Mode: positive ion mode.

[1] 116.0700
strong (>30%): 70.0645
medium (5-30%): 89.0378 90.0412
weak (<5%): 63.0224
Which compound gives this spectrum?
Proline, O=C(O)C1CCCN1; C5H9NO2, [M+H]+. No standard was run. Likely class: Carboxylic acids and derivatives. Estimated probability 0.97. RT 6.5 min.
Fragment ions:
- 70.0645 C4H8N+ pyrrolinium (proline/pyrrolidine immonium)
- 63.0224 C5H3+
Structure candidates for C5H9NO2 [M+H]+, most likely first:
- Proline, O=C(O)C1CCCN1 (97%)
- other (3%)

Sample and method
Source: Homo sapiens
Mass spectrometer: Orbitrap Fusion Lumos
Method: C18 HSS T3, positive mode
Material: plasma (NIST RM 8231 suite)
Group: suite 2 material B
Extract: cold ethanol protein precipitation
Dataset: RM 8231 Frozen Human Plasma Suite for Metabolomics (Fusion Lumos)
